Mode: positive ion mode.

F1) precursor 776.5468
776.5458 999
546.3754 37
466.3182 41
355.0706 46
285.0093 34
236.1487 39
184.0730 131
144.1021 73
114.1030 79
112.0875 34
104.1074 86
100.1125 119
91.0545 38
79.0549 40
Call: Lipid: DGTS 38:10 (C48H73NO7, [M+H]+). Sum composition; the individual chains are not resolved. Eluted at 473 s.

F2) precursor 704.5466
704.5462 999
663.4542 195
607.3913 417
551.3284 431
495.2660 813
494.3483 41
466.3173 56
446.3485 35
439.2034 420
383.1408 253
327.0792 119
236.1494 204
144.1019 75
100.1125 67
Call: Lipid: DGTS 32:4 (C42H73NO7, [M+H]+). Only the total of carbons and double bonds is known. Eluted at 427 s.

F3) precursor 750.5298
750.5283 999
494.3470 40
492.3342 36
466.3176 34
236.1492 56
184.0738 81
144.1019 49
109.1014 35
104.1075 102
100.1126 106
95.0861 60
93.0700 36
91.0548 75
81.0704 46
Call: Level 3: DGTS 36:9 | C46H71NO7 | [M+H]+. Only the total of carbons and double bonds is known. Eluted at 406 s.

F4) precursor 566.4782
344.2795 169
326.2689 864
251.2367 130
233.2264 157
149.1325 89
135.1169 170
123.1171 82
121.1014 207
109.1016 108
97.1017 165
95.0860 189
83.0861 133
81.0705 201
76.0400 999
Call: Composition C34H64NO5+; not identified further. Class: Carboxylic acids and derivatives. Confidence 1.00. Eluted at 408 s.

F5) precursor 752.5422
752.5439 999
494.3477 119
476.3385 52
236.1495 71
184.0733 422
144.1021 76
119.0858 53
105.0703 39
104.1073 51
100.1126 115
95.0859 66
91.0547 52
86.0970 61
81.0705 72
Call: Lipid: DGTS 36:8 (C46H73NO7, [M+H]+). Eluted at 420 s.

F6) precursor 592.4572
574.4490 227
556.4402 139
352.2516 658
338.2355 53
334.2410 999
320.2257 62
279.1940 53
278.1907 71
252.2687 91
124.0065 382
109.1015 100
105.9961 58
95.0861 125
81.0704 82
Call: Likely formula C32H65NO6S ([M+H]+, ion C32H66NO6S+). Class: Fatty Acyls. Confidence 0.94. Eluted at 409 s.
Structure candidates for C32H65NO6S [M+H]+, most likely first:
- CC(C)CCCCCCCCCCCC(O)C(CS(=O)(=O)O)NC(=O)C(O)CCCCCCCCCCC(C)C (23%)
- CCCCCCCCCCCCCCC(O)C(CS(=O)(=O)O)NC(=O)C(O)CCCCCCCCCCCCC (3%)
- not listed (74%)

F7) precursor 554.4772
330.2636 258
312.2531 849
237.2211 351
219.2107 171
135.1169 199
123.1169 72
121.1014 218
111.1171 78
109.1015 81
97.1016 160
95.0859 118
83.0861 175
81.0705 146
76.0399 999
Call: Composition C33H64NO5+; not identified further. Class: Carboxylic acids and derivatives. Confidence 1.00. Eluted at 431 s.

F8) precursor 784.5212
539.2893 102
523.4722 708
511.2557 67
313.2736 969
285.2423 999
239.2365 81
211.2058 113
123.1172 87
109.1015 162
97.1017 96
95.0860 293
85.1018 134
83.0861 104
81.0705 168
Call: Lipid: SQDG 14:0_16:0 (C39H74O12S, [M+NH4]+). The spectrum gives chain length, not branching or attachment site. Eluted at 480 s.

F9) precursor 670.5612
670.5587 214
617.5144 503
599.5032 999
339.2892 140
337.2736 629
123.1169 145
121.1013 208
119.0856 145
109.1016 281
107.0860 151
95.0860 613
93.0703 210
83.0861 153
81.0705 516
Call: DGTS or DGTA betaine lipid; DGTS 29:0; C39H75NO7; [M+H]+. Sum composition; the individual chains are not resolved. Eluted at 415 s.

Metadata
Acquired on: Q Exactive
Preparation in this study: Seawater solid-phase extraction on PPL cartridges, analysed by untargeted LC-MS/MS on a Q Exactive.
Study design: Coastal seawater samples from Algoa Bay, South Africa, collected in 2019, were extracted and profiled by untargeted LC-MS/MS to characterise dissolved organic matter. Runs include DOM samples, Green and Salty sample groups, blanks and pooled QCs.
Run type: pooled QC
Data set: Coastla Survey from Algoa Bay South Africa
